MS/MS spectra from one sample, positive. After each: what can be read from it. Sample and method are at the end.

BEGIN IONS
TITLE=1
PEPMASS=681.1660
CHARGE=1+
85.0281 2
127.0385 3
271.0603 10 C15H11O5+
283.0602 9 C16H11O5+
295.0603 8 C17H11O5+
313.0707 100 C17H13O6+
337.0706 17 C19H13O6+
343.0832 4
351.0839 2
367.0807 9 C20H15O7+
379.0819 5
397.0915 16 C21H17O8+
415.1027 22 C21H19O9+
433.1127 16 C21H21O10+
END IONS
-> C30H33O18+; most likely C30H32O18 as [M+H]+. No structure assigned. RT = 4.6 min.
Chance of each structure for C30H32O18 [M+H]+: O=C(O)CC(=O)OCC1OC(OC2C(c3c(O)cc(O)c4c(=O)cc(-c5ccc(O)cc5)oc34)OC(CO)C(O)C2O)C(O)C(O)C1O (in silico), p=0.15; O=C(O)CC(=O)OCC1OC(Oc2cc(O)c3c(=O)c(-c4ccc(O)cc4)coc3c2C2OC(CO)C(O)C(O)C2O)C(O)C(O)C1O, p=0.04; other, p=0.81

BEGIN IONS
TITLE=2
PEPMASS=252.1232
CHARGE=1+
65.0384 10 C5H5+
79.0540 41 C6H7+
93.0333 15 C6H5O+
106.0649 9 C7H8N+
107.0489 28 C7H7O+
112.0390 25 C5H6NO2+
132.0806 9 C9H10N+
134.0598 100 C8H8NO+
135.0439 35 C8H7O2+
147.0676 7
160.0754 28 C10H10NO+ (C3H8O3 lost)
162.0547 28 C9H8NO2+ (C4H10O2 lost)
178.0861 41 C10H12NO2+ (C3H6O2 lost)
188.0703 7 C11H10NO2+ (C2H8O2 lost)
END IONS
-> C13H18NO4+; most likely C13H17NO4 as [M+H]+. No structure assigned. RT = 4.6 min

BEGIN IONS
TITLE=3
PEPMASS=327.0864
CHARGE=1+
91.0538 11 C7H7+
117.0333 13 C8H5O+
119.0489 28 C8H7O+
123.0438 100 C7H7O2+
130.0409 12 C9H6O+•
131.0488 17 C9H7O+
133.0282 33 C8H5O2+
135.0439 62 C8H7O2+
136.0518 44 C8H8O2+•
145.0284 14 C9H5O2+
147.0439 91 C9H7O2+
148.0518 79 C9H8O2+•
163.0388 73 C9H7O3+
187.0390 9 C11H7O3+
END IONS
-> C18H15O6+; most likely C18H14O6 as [M+H]+. No structure assigned. RT = 4.7 min

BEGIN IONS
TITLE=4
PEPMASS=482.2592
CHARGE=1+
69.0332 38 C4H5O+
69.0696 8 C5H9+
81.0696 12 C6H9+
85.0281 24 C4H5O2+
87.0437 33 C4H7O2+
93.0696 22 C7H9+
97.0282 48 C5H5O2+
107.0853 20 C8H11+
109.1010 7 C8H13+
115.0388 37 C5H7O3+
133.0494 15 C5H9O4+
135.1167 54 C10H15+
153.1274 100 C10H17O+
165.1275 6
END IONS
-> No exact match. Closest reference: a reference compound, CC(O)C=CC1C(C)CC(OC2OC(COC3OCC(O)(CO)C3O)C(O)C(O)C2O)CC1(C)C ([M+NH4]+ 524.3065), shifted by -42.0470 (-C3H6). So [M+NH4]+ of C21H36O11. Treat the relationship as a lead only. RT = 4.8 min

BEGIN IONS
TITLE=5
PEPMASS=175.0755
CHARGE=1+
53.9389 6
55.0177 9 C3H3O+
91.0540 20 C7H7+ (C4H4O2 lost)
105.0697 41 C8H9+ (C3H2O2 lost)
119.0489 7 C8H7O+ (C3H4O lost)
119.0854 11 C9H11+ (C2O2 lost)
128.0619 34 C10H8+•
129.0697 100 C10H9+ (CH2O2 lost)
132.0569 6
145.0648 7 C10H9O+ (CH2O lost)
147.0804 7 C10H11O+ (CO lost)
157.0647 16 C11H9O+ (H2O lost)
160.0519 30 C10H8O2+•
175.0755 15 C11H11O2+ (precursor)
END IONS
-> The ion is C11H11O2+. RT = 4.8 min

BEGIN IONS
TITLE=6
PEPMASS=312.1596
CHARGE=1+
58.0649 94 C3H8N+
88.0754 9 C4H10NO+
98.0600 3
123.0438 5 C7H7O2+
129.0601 2
146.9737 3
205.0622 3
207.0807 8 C15H11O+
217.0649 100 C16H9O+ (C3H13NO2 lost)
219.0809 3
249.0914 17 C17H13O2+ (C2H9NO lost)
262.1230 3
279.1262 4
294.1495 4
END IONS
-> The ion is C19H22NO3+. RT = 4.8 min

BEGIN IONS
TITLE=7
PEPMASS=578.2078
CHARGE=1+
81.0337 18 C5H5O+
85.0287 100 C4H5O2+
87.0081 25 C3H3O3+
97.0289 69 C5H5O2+
99.0444 19 C5H7O2+
105.0187 31 C3H5O4+
109.0289 39 C6H5O2+
127.0396 61 C6H7O3+
129.0187 6 C5H5O4+
145.0504 17
159.0298 30
175.0766 9
231.0527 6
241.0871 5
END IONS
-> C24H36NO15+; most likely C24H32O15 as [M+NH4]+. No structure assigned. RT = 4.8 min

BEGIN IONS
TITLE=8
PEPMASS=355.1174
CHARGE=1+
95.0489 2
123.0438 100 C7H7O2+
135.0437 12 C8H7O2+
139.0390 3
149.0596 4 C9H9O2+
161.0595 18 C10H9O2+
173.0609 2
187.0394 5 C11H7O3+
203.0526 33
217.0495 15 C12H9O4+
235.0756 8 C16H11O2+
263.0705 11 C17H11O3+ (C3H8O3 lost)
END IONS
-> The ion is C20H19O6+. RT = 4.8 min

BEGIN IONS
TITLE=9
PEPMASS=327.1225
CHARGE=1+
103.0541 11 C8H7+
105.0697 5 C8H9+
121.0646 6 C8H9O+
123.0440 19 C7H7O2+
131.0490 21 C9H7O+
133.0647 33 C9H9O+
135.0803 10 C9H11O+
137.0597 100 C8H9O2+
145.0647 10 C10H9O+
147.0442 5 C9H7O2+
148.0519 6
151.0754 12 C9H11O2+
163.0753 42 C10H11O2+
189.0915 4 C12H13O2+
END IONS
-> Tentative composition C19H19O5+. RT = 4.9 min

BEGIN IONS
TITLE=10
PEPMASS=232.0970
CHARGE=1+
70.0648 19 C4H8N+
71.0488 4
107.0489 4
135.0439 6 C8H7O2+ (C5H7NO lost)
136.0393 3
176.1069 3
177.0785 88 C10H11NO2+•
178.0863 100 C10H12NO2+ (C3H2O lost)
204.1021 2
232.0974 4 C13H14NO3+ (precursor)
END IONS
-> Tentative composition C13H14NO3+. RT = 4.9 min

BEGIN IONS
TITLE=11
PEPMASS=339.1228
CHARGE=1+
119.0490 9 C8H7O+
139.0386 23 C7H7O3+
147.0438 18 C9H7O2+
153.0544 35 C8H9O3+
155.0854 19 C12H11+
157.0647 16 C11H9O+
167.0855 12 C13H11+
177.0548 14 C10H9O3+
183.0806 21 C13H11O+
185.0597 66 C12H9O2+
186.0675 32 C12H10O2+•
195.0804 12 C14H11O+
201.0908 100 C13H13O2+
213.0910 18 C14H13O2+
END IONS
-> The ion is C20H19O5+. RT = 4.9 min

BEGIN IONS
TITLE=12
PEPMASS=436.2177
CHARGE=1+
69.0332 23 C4H5O+
81.0332 13 C5H5O+
81.0697 21 C6H9+
85.0281 43 C4H5O2+
87.0075 24 C3H3O3+
93.0696 71 C7H9+
95.0852 23 C7H11+
97.0281 32 C5H5O2+
105.0180 26 C3H5O4+
107.0852 100 C8H11+
109.0287 14 C6H5O2+
127.0387 26 C6H7O3+
135.1169 44 C10H15+
149.0233 31 C8H5O3+
END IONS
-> C19H34NO10+; most likely C19H30O10 as [M+NH4]+. No structure assigned. RT = 5.0 min.
Chance of each structure for C19H30O10 [M+NH4]+: CC(C)C1=CC(OC2OC(COC(=O)CC(=O)O)C(O)C(O)C2O)C(C)(O)CC1, p=0.11; CC(C)C1=C(OC2OC(COC(=O)CC(=O)O)C(O)C(O)C2O)CC(C)(O)CC1, p=0.04; other, p=0.85

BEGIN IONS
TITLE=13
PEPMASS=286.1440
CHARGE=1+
57.9097 3
83.9756 3
87.9130 3
93.0695 7 C7H9+
103.0539 15 C8H7+
121.0645 100 C8H9O+
131.0489 35 C9H7O+
149.0597 15 C9H9O2+
163.2031 4
175.0106 3
END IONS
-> The ion is C17H20NO3+. RT = 5.0 min

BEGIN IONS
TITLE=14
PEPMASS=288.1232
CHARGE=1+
105.0697 10 C8H9+
135.0804 100 C9H11O+
137.0233 47 C7H5O3+
END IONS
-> The ion is C16H18NO4+. RT = 5.0 min

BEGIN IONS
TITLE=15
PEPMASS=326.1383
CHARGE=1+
117.0694 13 C9H9+
131.0487 10 C9H7O+
138.0545 13 C7H8NO2+
145.0644 38 C10H9O+
146.0597 13 C9H8NO+
151.0750 12 C9H11O2+
162.0544 16 C9H8NO2+
164.0701 19 C9H10NO2+
176.0703 38 C10H10NO2+
177.0906 10 C11H13O2+
310.1074 10 C18H16NO4+ (CH4 lost)
311.1151 40 C18H17NO4+•
324.1226 30
326.1383 100 C19H20NO4+ (precursor)
END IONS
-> The ion is C19H20NO4+. RT = 5.0 min

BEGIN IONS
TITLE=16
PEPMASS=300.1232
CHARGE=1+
91.0540 7 C7H7+
93.0696 17 C7H9+
95.0489 4
103.0539 9 C8H7+
107.0489 40 C7H7O+
121.0646 100 C8H9O+
134.0599 3
147.0441 6 C9H7O2+
148.0513 3
162.0548 12 C9H8NO2+
176.0706 11 C10H10NO2+
END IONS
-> C17H18NO4+; most likely C17H17NO4 as [M+H]+. No structure assigned. RT = 5.0 min

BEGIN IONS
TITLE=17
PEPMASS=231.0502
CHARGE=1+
53.0385 20 C4H5+
55.0178 7 C3H3O+
69.0333 29 C4H5O+
81.0333 32 C5H5O+
85.0284 12 C4H5O2+
87.0075 18 C3H3O3+
97.0283 100 C5H5O2+
99.0441 7 C5H7O2+
105.0697 4
109.0279 6 C6H5O2+
116.0708 14
119.0851 5
157.1011 4
172.1128 4
END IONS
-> Tentative composition C9H11O7+. RT = 5.1 min

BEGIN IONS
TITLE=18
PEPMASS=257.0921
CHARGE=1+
69.0445 35 C3H5N2+
81.0445 100 C4H5N2+
82.0523 56
99.0549 7 C4H7N2O+
106.0525 10 C6H6N2+•
115.0541 35 C9H7+
143.0490 41 C10H7O+
160.0630 20 C9H8N2O+•
161.0594 16 C10H9O2+ (C4H4N2O lost)
183.0918 9 C12H11N2+ (C2H2O3 lost)
188.0589 7
201.1027 7 C12H13N2O+ (C2O2 lost)
211.0867 21 C13H11N2O+ (CH2O2 lost)
229.0975 42 C13H13N2O2+ (CO lost)
END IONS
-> The ion is C14H13N2O3+. RT = 5.1 min.
Chance of each structure for C14H12N2O3 [M+H]+: O=C1C(=Cc2cnc[nH]2)CCc2cc(O)c(O)cc21 (in silico), p=0.11; O=C1C(=Cc2cnc[nH]2)CCc2c1ccc(O)c2O (in silico), p=0.04; O=C1Oc2c(O)cccc2C12CCCn1cncc12 (in silico), p=0.03; other, p=0.82

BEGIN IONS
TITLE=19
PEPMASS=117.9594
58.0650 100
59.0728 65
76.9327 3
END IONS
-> No annotation. RT = 5.1 min

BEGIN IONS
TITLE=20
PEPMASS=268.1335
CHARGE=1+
66.9256 2
86.0598 2
190.0781 4
191.0856 77 C15H11+ (C2H7NO2 lost)
194.0730 6
195.0802 6 C14H11O+ (C3H7NO lost)
208.0886 6
219.0807 100 C16H11O+ (CH7NO lost)
230.2007 2
236.0837 13
251.1070 64 C17H15O2+ (NH3 lost)
END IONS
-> The ion is C17H18NO2+. Class: Aporphines. RT = 5.2 min

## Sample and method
Organism: Piper
Mass spectrometer: Orbitrap ID-X
Preparation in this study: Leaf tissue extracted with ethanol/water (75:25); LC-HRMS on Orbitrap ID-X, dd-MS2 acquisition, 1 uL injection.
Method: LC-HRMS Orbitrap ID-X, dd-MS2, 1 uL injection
Extract: ethanol/water 75:25
Material: leaf
Title: Piper Plants LC-HRMS Screening
